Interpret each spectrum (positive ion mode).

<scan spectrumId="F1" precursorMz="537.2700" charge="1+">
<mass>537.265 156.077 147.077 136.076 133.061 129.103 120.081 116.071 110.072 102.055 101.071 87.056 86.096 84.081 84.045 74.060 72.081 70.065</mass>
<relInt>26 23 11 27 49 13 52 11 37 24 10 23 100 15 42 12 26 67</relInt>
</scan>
The ion is C21H41N6O8S+. Another ion of the same compound would help confirm this. tR 0.7 min.
Peak formulas, by exact mass: 70.065 = C4H8N+; 72.081 = C4H10N+; 74.060 = C3H8NO+; 84.045 = C4H6NO+; 84.081 = C5H10N+; 86.096 = C5H12N+; 87.056 = C3H7N2O+; 101.071 = C4H9N2O+; 102.055 = C4H8NO2+; 110.072 = C5H8N3+; 116.071 = C5H10NO2+; 120.081 = C8H10N+; 133.061 = C4H9N2O3+; 136.076 = C8H10NO+; 147.077 = C5H11N2O3+; 156.077 = C6H10N3O2+; 537.265 = C21H41N6O8S+ precursor

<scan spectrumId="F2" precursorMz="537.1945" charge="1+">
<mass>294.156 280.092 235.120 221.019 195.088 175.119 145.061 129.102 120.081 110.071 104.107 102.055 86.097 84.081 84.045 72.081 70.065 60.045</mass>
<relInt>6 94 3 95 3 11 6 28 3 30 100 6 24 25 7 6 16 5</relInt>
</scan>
The ion is C16H40N2NaO12P2+. Class: Glycerophospholipids. tR 0.2 min.
Peak formulas, by exact mass: 60.045 = C2H6NO+; 70.065 = C4H8N+; 72.081 = C4H10N+; 84.045 = C4H6NO+; 84.081 = C5H10N+; 86.097 = C5H12N+; 102.055 = C4H8NO2+; 104.107 = C5H14NO+; 145.061 = C5H9N2O3+; 280.092 = C8H20NNaO6P+

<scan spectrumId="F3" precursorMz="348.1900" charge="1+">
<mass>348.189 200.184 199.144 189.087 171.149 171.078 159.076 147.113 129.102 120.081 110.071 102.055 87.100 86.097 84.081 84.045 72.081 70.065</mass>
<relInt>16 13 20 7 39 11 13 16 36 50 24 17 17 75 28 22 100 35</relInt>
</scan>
C16H27N3NaO4+; most likely C16H27N3O4 as [M+Na]+. No structure assigned. Another ion of the same compound would help confirm this. tR 1.2 min.
Peak formulas, by exact mass: 70.065 = C4H8N+; 72.081 = C4H10N+; 84.045 = C4H6NO+; 84.081 = C5H10N+; 86.097 = C5H12N+; 102.055 = C4H8NO2+; 110.071 = C5H8N3+; 120.081 = C8H10N+; 147.113 = C6H15N2O2+; 159.076 = C6H11N2O3+; 171.078 = C10H12NaO+; 171.149 = C9H19N2O+; 189.087 = C7H13N2O4+; 199.144 = C10H19N2O2+; 348.189 = C16H27N3NaO4+ precursor

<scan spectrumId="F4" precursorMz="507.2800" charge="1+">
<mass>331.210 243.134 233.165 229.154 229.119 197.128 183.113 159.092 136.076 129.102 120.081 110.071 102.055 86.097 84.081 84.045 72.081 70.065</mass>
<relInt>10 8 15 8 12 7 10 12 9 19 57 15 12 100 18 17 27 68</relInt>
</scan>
C25H39N4O7+; most likely C25H38N4O7 as [M+H]+. No structure assigned. tR 3.1 min.
Peak formulas, by exact mass: 70.065 = C4H8N+; 72.081 = C4H10N+; 84.045 = C4H6NO+; 84.081 = C5H10N+; 86.097 = C5H12N+; 102.055 = C4H8NO2+; 110.071 = C5H8N3+; 120.081 = C8H10N+; 136.076 = C8H10NO+; 159.092 = C10H11N2+; 183.113 = C9H15N2O2+; 197.128 = C10H17N2O2+; 229.119 = C10H17N2O4+; 229.154 = C11H21N2O3+; 233.165 = C14H21N2O+; 243.134 = C11H19N2O4+

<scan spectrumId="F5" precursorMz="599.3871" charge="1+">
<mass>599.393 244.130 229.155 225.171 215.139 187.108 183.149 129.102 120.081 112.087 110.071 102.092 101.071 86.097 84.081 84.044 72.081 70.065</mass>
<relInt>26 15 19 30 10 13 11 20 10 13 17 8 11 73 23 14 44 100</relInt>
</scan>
The ion is C27H51N8O7+. tR 2.6 min.
Peak formulas, by exact mass: 70.065 = C4H8N+; 72.081 = C4H10N+; 84.044 = C4H6NO+; 84.081 = C5H10N+; 86.097 = C5H12N+; 101.071 = C4H9N2O+; 102.092 = C5H12NO+; 110.071 = C5H8N3+; 112.087 = C5H10N3+; 120.081 = C8H10N+; 183.149 = C10H19N2O+; 187.108 = C8H15N2O3+; 215.139 = C10H19N2O3+; 225.171 = C11H21N4O+; 229.155 = C11H21N2O3+; 599.393 = C27H51N8O7+ precursor

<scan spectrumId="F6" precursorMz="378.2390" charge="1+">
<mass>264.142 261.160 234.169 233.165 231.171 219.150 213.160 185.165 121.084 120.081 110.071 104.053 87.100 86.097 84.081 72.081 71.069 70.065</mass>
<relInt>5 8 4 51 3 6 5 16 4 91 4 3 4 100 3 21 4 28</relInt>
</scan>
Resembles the [M+H]+ spectrum of H-Leu-Phe-OH (CC(C)CC(N)C(=O)NC(Cc1ccccc1)C(=O)O, m/z 279.1703); the precursor differs by +C5H9NO. Ion C20H32N3O4+, neutral C20H31N3O4. The scaffold is a hypothesis. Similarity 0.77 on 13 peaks. tR 3.0 min.
Peak formulas, by exact mass: 70.065 = C4H8N+; 72.081 = C4H10N+; 84.081 = C5H10N+; 86.097 = C5H12N+; 110.071 = C5H8N3+; 120.081 = C8H10N+; 185.165 = C10H21N2O+; 231.171 = C11H23N2O3+; 261.160 = C15H21N2O2+

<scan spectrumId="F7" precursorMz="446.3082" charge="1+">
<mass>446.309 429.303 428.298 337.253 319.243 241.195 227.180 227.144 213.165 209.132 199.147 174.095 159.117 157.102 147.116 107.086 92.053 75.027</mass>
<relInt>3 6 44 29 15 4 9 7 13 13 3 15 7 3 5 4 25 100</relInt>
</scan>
Best ion formula, uncertain: C27H44NO2S+. tR 5.0 min.
Peak formulas, by exact mass: 75.027 = C3H7S+; 92.053 = C3H10NS+; 147.116 = C11H15+; 159.117 = C12H15+; 174.095 = C8H16NOS+; 209.132 = C16H17+; 213.165 = C16H21+; 227.144 = C16H19O+; 227.180 = C17H23+; 319.243 = C24H31+; 337.253 = C24H33O+; 428.298 = C27H42NOS+ loss of H2O; 446.309 = C27H44NO2S+ precursor
Ranked candidates: CSCCNC(=O)CCC(C)C1CCC2C3C(O)C(O)C4CC(O)CCC4(C)C3CCC12C as [M+H-2H2O]+ 0.17; CSCCNC(=O)CCC(C)C1CCC2C3C(O)CC4CC(=O)CCC4(C)C3CCC12C as [M+H-H2O]+ (in silico) 0.06; not listed 0.77

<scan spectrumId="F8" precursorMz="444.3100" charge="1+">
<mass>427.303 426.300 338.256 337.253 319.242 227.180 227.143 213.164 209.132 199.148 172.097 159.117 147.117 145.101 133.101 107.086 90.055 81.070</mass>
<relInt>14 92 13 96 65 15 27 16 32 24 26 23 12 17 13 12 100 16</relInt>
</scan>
Level 2: Ala-CA | C27H45NO6 | [M+H-2H2O]+ | C1(O)CC2C(C(O)CC3CC(O)CCC32C)C2CCC(C(C)CCC(=O)NC(C)C(=O)O)C12C Ambiguous: Ala-aMCA (CC(NC(=O)CCC(C)C1CCC2C3C(O)C(O)C4CC(O)CCC4(C)C3CCC12C)C(=O)O) fits too. tR 4.6 min.
Peak formulas, by exact mass: 90.055 = C3H8NO2+; 107.086 = C8H11+; 133.101 = C10H13+; 145.101 = C11H13+; 147.117 = C11H15+; 159.117 = C12H15+; 172.097 = C8H14NO3+; 199.148 = C15H19+; 209.132 = C16H17+; 213.164 = C16H21+; 227.143 = C16H19O+; 227.180 = C17H23+; 319.242 = C24H31+; 337.253 = C24H33O+; 426.300 = C27H40NO3+ loss of H2O

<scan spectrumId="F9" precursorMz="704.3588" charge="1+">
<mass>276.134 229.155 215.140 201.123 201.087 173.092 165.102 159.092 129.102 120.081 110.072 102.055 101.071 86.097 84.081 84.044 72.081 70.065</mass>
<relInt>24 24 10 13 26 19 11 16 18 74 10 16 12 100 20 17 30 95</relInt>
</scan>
The ion is C33H50N7O10+. Class: Polypeptides. tR 3.1 min.
Peak formulas, by exact mass: 70.065 = C4H8N+; 72.081 = C4H10N+; 84.044 = C4H6NO+; 84.081 = C5H10N+; 86.097 = C5H12N+; 101.071 = C4H9N2O+; 102.055 = C4H8NO2+; 110.072 = C5H8N3+; 120.081 = C8H10N+; 159.092 = C10H11N2+; 165.102 = C9H13N2O+; 173.092 = C7H13N2O3+; 201.087 = C8H13N2O4+; 201.123 = C9H17N2O3+; 215.140 = C10H19N2O3+; 229.155 = C11H21N2O3+; 276.134 = C14H18N3O3+

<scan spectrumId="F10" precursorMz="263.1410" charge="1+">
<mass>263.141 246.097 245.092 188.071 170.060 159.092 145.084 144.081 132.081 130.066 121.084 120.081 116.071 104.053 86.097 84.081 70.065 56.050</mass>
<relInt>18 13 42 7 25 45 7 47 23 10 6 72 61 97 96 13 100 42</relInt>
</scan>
C11H23N2O3S+; most likely C11H22N2O3S as [M+H]+. No structure assigned. Class: Carboxylic acids and derivatives. tR 1.6 min.
Peak formulas, by exact mass: 56.050 = C3H6N+; 70.065 = C4H8N+; 84.081 = C5H10N+; 86.097 = C5H12N+; 104.053 = C4H10NS+; 116.071 = C5H10NO2+; 120.081 = C8H10N+; 130.066 = C9H8N+; 132.081 = C9H10N+; 144.081 = C10H10N+; 159.092 = C10H11N2+; 263.141 = C11H23N2O3S+ precursor
Ranked candidates for C11H22N2O3S [M+H]+: methionylisoleucine, CCC(C)C(NC(=O)C(N)CCSC)C(=O)O 0.42; not listed 0.58

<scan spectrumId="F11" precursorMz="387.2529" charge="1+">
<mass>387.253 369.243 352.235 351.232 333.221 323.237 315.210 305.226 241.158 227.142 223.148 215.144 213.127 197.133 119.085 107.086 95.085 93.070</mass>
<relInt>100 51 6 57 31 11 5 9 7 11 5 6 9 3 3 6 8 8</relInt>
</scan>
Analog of 3a-7,12-diketo-cholanic-acid (CC(CCC(=O)O)C1CCC2C3C(=O)CC4CC(O)CCC4(C)C3CC(=O)C12C); mass difference -18.0106, -H2O. Ion formula C24H35O4+. The scaffold is a hypothesis. tR 4.4 min.
Peak formulas, by exact mass: 93.070 = C7H9+; 95.085 = C7H11+; 107.086 = C8H11+; 119.085 = C9H11+; 197.133 = C15H17+; 213.127 = C15H17O+; 215.144 = C15H19O+; 223.148 = C17H19+; 305.226 = C23H29+ loss of CH6O4; 323.237 = C23H31O+ loss of CH2O2 + H2O; 333.221 = C24H29O+ loss of 3 H2O; 351.232 = C24H31O2+ loss of 2 H2O; 369.243 = C24H33O3+ loss of H2O; 387.253 = C24H35O4+ precursor

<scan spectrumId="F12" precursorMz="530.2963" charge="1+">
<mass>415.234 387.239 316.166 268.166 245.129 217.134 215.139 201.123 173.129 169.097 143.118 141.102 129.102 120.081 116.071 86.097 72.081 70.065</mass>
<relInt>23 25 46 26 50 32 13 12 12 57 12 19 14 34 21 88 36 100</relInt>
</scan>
C27H40N5O6+; most likely C27H39N5O6 as [M+H]+. No structure assigned. Class: Polypeptides. tR 3.0 min.
Peak formulas, by exact mass: 70.065 = C4H8N+; 72.081 = C4H10N+; 86.097 = C5H12N+; 116.071 = C5H10NO2+; 120.081 = C8H10N+; 141.102 = C7H13N2O+; 143.118 = C7H15N2O+; 169.097 = C8H13N2O2+; 173.129 = C8H17N2O2+; 201.123 = C9H17N2O3+; 215.139 = C10H19N2O3+; 217.134 = C13H17N2O+; 245.129 = C14H17N2O2+; 268.166 = C13H22N3O3+; 316.166 = C17H22N3O3+; 387.239 = C21H31N4O3+; 415.234 = C22H31N4O4+
Ranked candidates for C27H39N5O6 [M+H]+: CC(NC(=O)C1CCCN1C(=O)C(N)Cc1ccccc1)C(=O)NC(C(=O)N1CCCC1C(=O)O)C(C)C (in silico) 0.13; not listed 0.87

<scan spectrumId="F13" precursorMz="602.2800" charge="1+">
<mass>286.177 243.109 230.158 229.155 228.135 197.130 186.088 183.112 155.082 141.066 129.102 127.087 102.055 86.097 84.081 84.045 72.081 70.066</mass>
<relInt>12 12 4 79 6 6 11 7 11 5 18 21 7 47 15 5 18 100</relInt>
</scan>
C24H40N7O11+; most likely C24H39N7O11 as [M+H]+. No structure assigned. Class: Polypeptides. tR 1.9 min.
Peak formulas, by exact mass: 70.066 = C4H8N+; 72.081 = C4H10N+; 84.045 = C4H6NO+; 84.081 = C5H10N+; 86.097 = C5H12N+; 102.055 = C4H8NO2+; 127.087 = C6H11N2O+; 141.066 = C6H9N2O2+; 155.082 = C7H11N2O2+; 183.112 = C9H15N2O2+; 186.088 = C7H12N3O3+; 197.130 = C10H17N2O2+; 228.135 = C10H18N3O3+; 229.155 = C11H21N2O3+

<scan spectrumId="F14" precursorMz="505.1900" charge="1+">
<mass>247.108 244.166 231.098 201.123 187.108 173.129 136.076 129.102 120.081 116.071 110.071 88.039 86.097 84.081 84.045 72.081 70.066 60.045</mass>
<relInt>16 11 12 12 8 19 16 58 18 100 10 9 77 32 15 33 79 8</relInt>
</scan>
The ion is C23H29N4O9+. Class: Polypeptides. tR 2.1 min.
Peak formulas, by exact mass: 60.045 = C2H6NO+; 70.066 = C4H8N+; 72.081 = C4H10N+; 84.045 = C4H6NO+; 84.081 = C5H10N+; 86.097 = C5H12N+; 88.039 = C3H6NO2+; 110.071 = C5H8N3+; 116.071 = C5H10NO2+; 120.081 = C8H10N+; 136.076 = C8H10NO+; 173.129 = C8H17N2O2+; 187.108 = C8H15N2O3+; 201.123 = C9H17N2O3+; 231.098 = C9H15N2O5+; 244.166 = C11H22N3O3+; 247.108 = C13H15N2O3+

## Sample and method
Species: Mus musculus
Acquired on: Q Exactive
Study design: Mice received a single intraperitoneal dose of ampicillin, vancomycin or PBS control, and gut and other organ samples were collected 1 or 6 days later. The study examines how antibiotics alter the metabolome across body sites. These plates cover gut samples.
Material: duodenum
Extract: methanol-water (1:1)
Method: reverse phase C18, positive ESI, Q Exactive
Data set: ABX 3D Mouse Plates 1-16
Repository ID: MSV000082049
